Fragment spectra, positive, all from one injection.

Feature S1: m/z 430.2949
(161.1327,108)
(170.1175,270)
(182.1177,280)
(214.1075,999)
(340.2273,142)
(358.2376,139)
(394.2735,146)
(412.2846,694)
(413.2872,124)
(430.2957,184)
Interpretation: [M+H]+ of C26H39NO4; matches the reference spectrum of C12C=CC(C3(C)OC3C)C(C(=O)c3c(O)c(C(C)CC)n(C)c3O)C1C(C)CC(C)C2. A positional isomer or stereoisomer could give the same spectrum. It comes off at 148 s.
Annotated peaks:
  161.1327 C12H17+
  170.1175 C9H16NO2+ (piece *c1c(O)c(C(C)CC)n(C)c1O)
  182.1177 C10H16NO2+
  214.1075 C10H16NO4+
  340.2273 C22H30NO2+ (C4H10O2 lost)
  358.2376 C22H32NO3+ (piece *C1C=CC2CC(C)CC(C)C2C1C(=O)c1c(O)c(C(C)CC)n(C)c1O)
  394.2735 C26H36NO2+ (2 H2O lost)
  412.2846 C26H38NO3+ (H2O lost)
  430.2957 precursor

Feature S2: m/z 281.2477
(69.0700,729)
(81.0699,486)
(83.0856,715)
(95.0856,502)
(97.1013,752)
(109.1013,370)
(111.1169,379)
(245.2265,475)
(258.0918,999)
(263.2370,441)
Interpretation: Formula only (level 4): C18H32O2, [M+H]+. It comes off at 148 s.
Annotated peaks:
  69.0700 C5H9+
  81.0699 C6H9+
  83.0856 C6H11+ (C12H22O2 lost)
  95.0856 C7H11+ (C11H22O2 lost)
  97.1013 C7H13+ (C11H20O2 lost)
  109.1013 C8H13+ (C10H20O2 lost)
  111.1169 C8H15+ (C10H18O2 lost)
  245.2265 C18H29+ (2 H2O lost)
  263.2370 C18H31O+ (H2O lost)

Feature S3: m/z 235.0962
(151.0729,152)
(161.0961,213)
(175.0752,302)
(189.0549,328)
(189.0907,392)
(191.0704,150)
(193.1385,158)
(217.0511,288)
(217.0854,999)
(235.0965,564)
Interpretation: Ion C13H15O4+; neutral C13H14O4, RDBE 7; structure open. It comes off at 149 s.
Annotated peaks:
  161.0961 C11H13O+ (C2H2O3 lost)
  175.0752 C11H11O2+ (C2H4O2 lost)
  189.0549 C11H9O3+ (C2H6O lost)
  189.0907 C12H13O2+ (CH2O2 lost)
  191.0704 C11H11O3+ (C2H4O lost)
  217.0854 C13H13O3+ (H2O lost)
  235.0965 precursor

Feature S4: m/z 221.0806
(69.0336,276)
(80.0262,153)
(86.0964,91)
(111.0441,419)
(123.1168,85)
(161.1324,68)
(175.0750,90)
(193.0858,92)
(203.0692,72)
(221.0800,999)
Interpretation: Formula only (level 4): ion C12H13O4+; adduct uncertain. It comes off at 151 s.
Annotated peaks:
  69.0336 C4H5O+ (C8H8O3 lost)
  80.0262 C5H4O+•
  111.0441 C6H7O2+ (C6H6O2 lost)
  175.0750 C11H11O2+ (CH2O2 lost)
  193.0858 C11H13O3+ (CO lost)
  221.0800 precursor

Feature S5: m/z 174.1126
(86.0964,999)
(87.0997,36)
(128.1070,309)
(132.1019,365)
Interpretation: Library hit: N-acetyl-l-leucine; C8H15NO3; [M+H]+; CC(=O)NC(CC(C)C)C(=O)O. Ambiguous: N-Acetyl-D-allo-isoleucine (CCC(C)C(N=C(C)O)C(=O)O) fits too. It comes off at 151 s.
Annotated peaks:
  86.0964 C5H12N+ (C3H4O3 lost)
  128.1070 C7H14NO+ (CH2O2 lost)
  132.1019 C6H14NO2+ (C2H2O lost)

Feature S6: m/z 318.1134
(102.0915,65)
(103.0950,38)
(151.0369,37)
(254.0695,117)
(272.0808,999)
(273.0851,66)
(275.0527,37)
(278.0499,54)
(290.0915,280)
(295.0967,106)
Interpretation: No confident match or formula. It comes off at 153 s.

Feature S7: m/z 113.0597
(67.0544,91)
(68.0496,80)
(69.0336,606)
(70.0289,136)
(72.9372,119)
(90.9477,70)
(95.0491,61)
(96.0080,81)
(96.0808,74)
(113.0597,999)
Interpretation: Ion formula C6H9O2+; adduct and structure open. (p = 1.00). It comes off at 153 s.
Possible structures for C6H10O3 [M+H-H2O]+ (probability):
  (Hydroxyethyl)methacrylate, C=C(C)C(=O)OCCO, p=14%
  other, p=86%
Annotated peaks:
  67.0544 C5H7+ (CH2O2 lost)
  69.0336 C4H5O+ (C2H4O lost)
  95.0491 C6H7O+ (H2O lost)
  113.0597 precursor

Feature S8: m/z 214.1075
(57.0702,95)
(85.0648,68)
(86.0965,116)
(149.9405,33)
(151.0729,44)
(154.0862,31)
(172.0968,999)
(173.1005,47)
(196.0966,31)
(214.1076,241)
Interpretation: C10H16NO4+; most likely C10H15NO4 as [M+H]+. No structure assigned. (p = 0.71). It comes off at 153 s.
Annotated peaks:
  57.0702 C4H9+ (C6H7NO4 lost)
  85.0648 C5H9O+ (C5H7NO3 lost)
  86.0965 C5H12N+ (C5H4O4 lost)
  172.0968 C8H14NO3+ (C2H2O lost)
  214.1076 precursor

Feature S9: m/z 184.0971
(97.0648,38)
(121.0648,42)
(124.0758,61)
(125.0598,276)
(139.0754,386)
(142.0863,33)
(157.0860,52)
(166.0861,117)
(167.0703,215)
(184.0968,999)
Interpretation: Ion formula C9H14NO3+; adduct and structure open. (p = 1.00). It comes off at 156 s.
Annotated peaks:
  97.0648 C6H9O+ (C3H5NO2 lost)
  121.0648 C8H9O+ (CH5NO2 lost)
  124.0758 C7H10NO+ (C2H4O2 lost)
  125.0598 C7H9O2+ (C2H5NO lost)
  139.0754 C8H11O2+ (CH3NO lost)
  142.0863 C7H12NO2+ (C2H2O lost)
  157.0860 C8H13O3+ (HCN lost)
  166.0861 C9H12NO2+ (H2O lost)
  167.0703 C9H11O3+ (NH3 lost)
  184.0968 precursor

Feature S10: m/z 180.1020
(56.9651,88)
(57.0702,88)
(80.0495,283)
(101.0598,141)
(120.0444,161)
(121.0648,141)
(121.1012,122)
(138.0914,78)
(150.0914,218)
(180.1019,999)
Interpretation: Ion formula C10H14NO2+; adduct and structure open. Possibly formed in the source. (p = 0.99). It comes off at 159 s.
Annotated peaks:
  57.0702 C4H9+ (C6H5NO2 lost)
  80.0495 C5H6N+ (C5H8O2 lost)
  101.0598 C5H9O2+ (C5H5N lost)
  120.0444 C7H6NO+ (C3H8O lost)
  121.0648 C8H9O+ (C2H5NO lost)
  138.0914 C8H12NO+ (C2H2O lost)
  150.0914 C9H12NO+ (CH2O lost)
  180.1019 precursor

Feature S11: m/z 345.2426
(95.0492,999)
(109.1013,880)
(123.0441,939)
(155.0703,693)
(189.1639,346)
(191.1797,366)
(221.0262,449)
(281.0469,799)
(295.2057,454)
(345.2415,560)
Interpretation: Ion formula C22H33O3+; adduct and structure open. Class: Prenol lipids. (p = 1.00). It comes off at 159 s.
Annotated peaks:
  95.0492 C6H7O+
  109.1013 C8H13+
  123.0441 C7H7O2+
  155.0703 C8H11O3+ (C14H22 lost)
  189.1639 C14H21+ (C8H12O3 lost)
  191.1797 C14H23+ (C8H10O3 lost)
  295.2057 C21H27O+ (CH6O2 lost)
  345.2415 precursor

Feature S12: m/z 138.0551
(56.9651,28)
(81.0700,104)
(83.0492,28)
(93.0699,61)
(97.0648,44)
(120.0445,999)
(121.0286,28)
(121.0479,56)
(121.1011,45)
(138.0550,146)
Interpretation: Ion formula C7H8NO2+; adduct and structure open. (p = 1.00). It comes off at 164 s.
Annotated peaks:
  120.0445 C7H6NO+ (H2O lost)
  138.0550 precursor

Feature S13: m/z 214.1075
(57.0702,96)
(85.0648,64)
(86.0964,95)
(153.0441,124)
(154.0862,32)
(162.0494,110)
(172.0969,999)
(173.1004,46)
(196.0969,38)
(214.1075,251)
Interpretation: Ion formula C10H16NO4+; adduct and structure open. (p = 1.00). It comes off at 164 s.
Annotated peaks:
  57.0702 C4H9+ (C6H7NO4 lost)
  85.0648 C5H9O+ (C5H7NO3 lost)
  86.0964 C5H12N+ (C5H4O4 lost)
  172.0969 C8H14NO3+ (C2H2O lost)
  214.1075 precursor

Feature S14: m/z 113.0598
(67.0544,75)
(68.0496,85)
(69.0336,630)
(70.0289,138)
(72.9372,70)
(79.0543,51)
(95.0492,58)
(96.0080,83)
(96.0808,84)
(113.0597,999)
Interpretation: Ion formula C6H9O2+; adduct and structure open. (p = 1.00). It comes off at 166 s.
Possible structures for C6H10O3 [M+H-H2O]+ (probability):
  (Hydroxyethyl)methacrylate, C=C(C)C(=O)OCCO, p=14%
  other, p=86%
Annotated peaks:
  67.0544 C5H7+ (CH2O2 lost)
  69.0336 C4H5O+ (C2H4O lost)
  95.0492 C6H7O+ (H2O lost)
  113.0597 precursor

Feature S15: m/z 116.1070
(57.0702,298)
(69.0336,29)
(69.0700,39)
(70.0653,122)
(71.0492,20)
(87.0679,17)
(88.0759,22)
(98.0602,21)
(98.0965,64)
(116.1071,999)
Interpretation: Ion formula C6H14NO+; adduct and structure open. (p = 1.00). It comes off at 166 s.
Annotated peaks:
  57.0702 C4H9+ (C2H5NO lost)
  69.0700 C5H9+ (CH5NO lost)
  70.0653 C4H8N+ (C2H6O lost)
  71.0492 C4H7O+ (C2H7N lost)
  88.0759 C4H10NO+ (C2H4 lost)
  98.0965 C6H12N+ (H2O lost)
  116.1071 precursor

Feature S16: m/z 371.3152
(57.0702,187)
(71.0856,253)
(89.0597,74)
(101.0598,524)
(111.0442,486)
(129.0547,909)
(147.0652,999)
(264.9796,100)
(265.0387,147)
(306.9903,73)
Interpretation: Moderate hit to Di(2-ethylhexyl) adipate, O(CC(CC)CCCC)C(=O)CCCCC(=O)OCC(CC)CCCC; C22H42O4 as [M+H]+. The formula is firmer than the structure. It comes off at 166 s.
Annotated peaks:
  57.0702 C4H9+
  71.0856 C5H11+
  101.0598 C5H9O2+
  111.0442 C6H7O2+
  129.0547 C6H9O3+
  147.0652 C6H11O4+

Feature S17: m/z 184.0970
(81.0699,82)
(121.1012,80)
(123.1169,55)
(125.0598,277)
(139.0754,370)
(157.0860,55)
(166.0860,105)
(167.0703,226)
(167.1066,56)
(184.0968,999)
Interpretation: C9H14NO3+; most likely C9H13NO3 as [M+H]+. No structure assigned. (p = 0.93). It comes off at 166 s.
Possible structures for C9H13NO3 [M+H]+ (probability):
  3-Aipta, CC(=O)C1=C(O)C(C(C)C)NC1=O, p=20%
  other, p=80%
Annotated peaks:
  81.0699 C6H9+ (C3H5NO3 lost)
  125.0598 C7H9O2+ (C2H5NO lost)
  139.0754 C8H11O2+ (CH3NO lost)
  157.0860 C8H13O3+ (HCN lost)
  166.0860 C9H12NO2+ (H2O lost)
  167.0703 C9H11O3+ (NH3 lost)
  184.0968 precursor

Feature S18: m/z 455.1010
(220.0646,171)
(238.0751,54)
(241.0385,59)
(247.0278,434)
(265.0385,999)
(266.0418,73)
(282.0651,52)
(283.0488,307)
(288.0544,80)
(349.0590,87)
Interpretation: No annotation. It comes off at 168 s.

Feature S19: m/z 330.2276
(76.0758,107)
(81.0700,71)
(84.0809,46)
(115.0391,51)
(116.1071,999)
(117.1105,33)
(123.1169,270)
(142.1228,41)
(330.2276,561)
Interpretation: C17H32NO5+; most likely C17H31NO5 as [M+H]+. No structure assigned. (p = 0.97). It comes off at 171 s.
Possible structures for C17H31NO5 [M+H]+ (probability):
  COCCN1C(C)(C)CC(OC(=O)CCCC(=O)O)CC1(C)C (in silico), p=9%
  COCCN1C(C)(C)CC(OC(=O)CCC(=O)OC)CC1(C)C (in silico), p=6%
  other, p=85%
Annotated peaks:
  76.0758 C3H10NO+
  81.0700 C6H9+
  84.0809 C5H10N+
  115.0391 C5H7O3+
  116.1071 C6H14NO+
  123.1169 C9H15+
  142.1228 C8H16NO+ (C9H16O4 lost)
  330.2276 precursor

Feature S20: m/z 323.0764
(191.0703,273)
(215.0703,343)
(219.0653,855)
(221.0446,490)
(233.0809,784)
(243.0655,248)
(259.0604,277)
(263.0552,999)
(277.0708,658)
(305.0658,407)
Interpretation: Ion formula C15H15O8+; adduct and structure open. (p = 1.00). It comes off at 172 s.
Annotated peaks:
  191.0703 C11H11O3+ (C4H4O5 lost)
  215.0703 C13H11O3+ (C2H4O5 lost)
  219.0653 C12H11O4+ (C3H4O4 lost)
  221.0446 C11H9O5+ (C4H6O3 lost)
  233.0809 C13H13O4+ (C2H2O4 lost)
  243.0655 C14H11O4+ (CH4O4 lost)
  259.0604 C14H11O5+ (CH2O2 + H2O lost)
  263.0552 C13H11O6+ (C2H4O2 lost)
  277.0708 C14H13O6+ (CH2O2 lost)
  305.0658 C15H13O7+ (H2O lost)

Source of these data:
Species: Alternaria
Mass spectrometer: Q Exactive
Sample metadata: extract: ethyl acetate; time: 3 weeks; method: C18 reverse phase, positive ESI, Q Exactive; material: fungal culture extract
Title: Chemical and Genetic Fungal Diversity
MassIVE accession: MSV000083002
